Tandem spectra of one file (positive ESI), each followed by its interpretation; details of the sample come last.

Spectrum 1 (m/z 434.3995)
strong (>30%): 85.0650 [C5H9O+] 170.1541 [C10H20NO+]
medium (5-30%): 93.0700 [C7H9+] 95.0856 [C7H11+] 107.0855 [C8H11+] 109.1013 [C8H13+] 135.0807 [C9H11O+] 135.1169 [C10H15+] 152.1071 [C9H14NO+] 152.1436 [C10H18N+] 153.1276 [C10H17O+] 282.2788 [C18H36NO+]
weak (<5%): 121.1012 [C9H13+] 153.0911 [C9H13O2+]
Assignment: Tentative composition C28H52NO2+. Estimated probability 0.82. Elutes at 12.0 min.

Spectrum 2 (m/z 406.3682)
strong (>30%): 110.0965 [C7H12N+] 125.0962 [C8H13O+]
medium (5-30%): 93.0700 [C7H9+] 142.1228 [C8H16NO+] 374.3423 [C25H44NO+ (loss of CH4O)] 406.3687 [precursor]
weak (<5%): 91.0545 95.0855 [C7H11+]
Assignment: Likely formula C26H47NO2 ([M+H]+, ion C26H48NO2+). Estimated probability 0.86. Elutes at 12.1 min.

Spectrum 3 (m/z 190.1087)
strong (>30%): 149.0822 [C7H9N4+ (loss of C2H3N)] 190.1086 [precursor]
medium (5-30%): 80.0497 [C5H6N+] 85.0398 107.0605 [C6H7N2+ (loss of C3H5N3)] 108.0556 [C5H6N3+ (loss of C4H6N2)] 122.0713 [C6H8N3+ (loss of C3H4N2)] 124.0872 [C6H10N3+ (loss of C3H2N2)] 132.0557 [C7H6N3+ (loss of C2H6N2)] 148.0867 [C8H10N3+ (loss of CH2N2)] 150.0899 163.0978 [C8H11N4+ (loss of HCN)] 173.0823 [C9H9N4+ (loss of NH3)]
weak (<5%): 110.0714 [C5H8N3+ (loss of C4H4N2)]
Assignment: The ion is C9H12N5+. Estimated probability 0.99. Elutes at 12.0 min.

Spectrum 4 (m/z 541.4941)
strong (>30%): 182.1541 [C11H20NO+] 200.1646 [C11H22NO2+]
medium (5-30%): 446.4001 [C29H52NO2+ (loss of C3H13NO2)] 464.4102 [C29H54NO3+ (loss of C3H11NO)]
weak (<5%): 81.0701 147.1168 228.1967
Assignment: Tentative composition C32H65N2O4+. Estimated probability 0.88. Elutes at 11.9 min.

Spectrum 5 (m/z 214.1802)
strong (>30%): 196.1697 [C12H22NO+ (loss of H2O)] 214.1803 [precursor]
medium (5-30%): 81.0700 [C6H9+] 91.0291 95.0856 [C7H11+] 132.0559 161.1326 [C12H17+ (loss of 2 H2O + NH3)] 173.0824 174.0903 182.1541 [C11H20NO+ (loss of CH4O)]
weak (<5%): 84.0810 [C5H10N+] 146.0716 149.1323 [C11H17+ (loss of CH7NO2)] 178.1592 [C12H20N+ (loss of 2 H2O)]
Assignment: Likely formula C12H23NO2 ([M+H]+, ion C12H24NO2+). Estimated probability 0.88. Elutes at 12.1 min.
Structure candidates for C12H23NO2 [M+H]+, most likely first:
  12-aminododec-5-enoic acid, NCCCCCCC=CCCCC(=O)O 10%
  none of these 90%

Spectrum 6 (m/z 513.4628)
strong (>30%): 172.1333 [C9H18NO2+]
medium (5-30%): 95.0856 [C7H11+] 140.1070 [C8H14NO+] 154.1226 [C9H16NO+] 436.3783 [C27H50NO3+ (loss of C3H11NO)]
weak (<5%): 97.1013 123.0802 155.1262 200.1645 248.1651 249.1683
Assignment: Tentative composition C30H61N2O4+. This ion alone may not settle the call. Estimated probability 0.78. Elutes at 11.9 min.

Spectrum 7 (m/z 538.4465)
strong (>30%): 154.1228 [C9H16NO+]
medium (5-30%): 109.1012 [C8H13+] 181.1227 [C11H17O2+] 274.2015 [C14H28NO4+] 282.2768 283.2827 418.3675 [C27H48NO2+] 462.3947 [C29H52NO3+ (loss of C3H8O2)]
weak (<5%): 95.0859 [C7H11+] 119.0857 137.0959 [C9H13O+] 198.1487 413.3242
Assignment: Likely formula C32H59NO5 ([M+H]+, ion C32H60NO5+). Estimated probability 0.97. Elutes at 12.0 min.
Structure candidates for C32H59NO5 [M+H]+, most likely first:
  CCCCCCCCC=CCCCCCCCC(=O)NCC1(CC(=O)OCCOCCOC)CCCCC1 (in silico) 16%
  none of these 84%

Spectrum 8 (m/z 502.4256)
strong (>30%): 94.0652 [C6H8N+] 95.0492 [C6H7O+] 112.0757 [C6H10NO+] 220.1698 [C14H22NO+]
medium (5-30%): 80.0497 [C5H6N+] 95.0856 [C7H11+] 121.1012 [C9H13+] 145.1012 [C11H13+] 185.1326 [C14H17+] 202.1590 [C14H20N+] 203.1432 [C14H19O+] 221.1539 [C14H21O2+] 238.1803 [C14H24NO2+] 376.3212 [C24H42NO2+]
Assignment: The ion is C32H56NO3+. Estimated probability 0.94. Elutes at 12.0 min.

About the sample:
Source given for the study: environmental samples
Mass spectrometer: Q Exactive
Study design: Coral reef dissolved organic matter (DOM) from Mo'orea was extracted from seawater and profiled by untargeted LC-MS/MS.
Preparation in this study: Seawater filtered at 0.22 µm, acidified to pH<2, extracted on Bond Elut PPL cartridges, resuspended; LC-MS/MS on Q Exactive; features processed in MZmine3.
Material: seawater DOM (PPL extract)
Setting: coral reef, Mo'orea
Method: Q Exactive LC-MS/MS, PPL extract
Study: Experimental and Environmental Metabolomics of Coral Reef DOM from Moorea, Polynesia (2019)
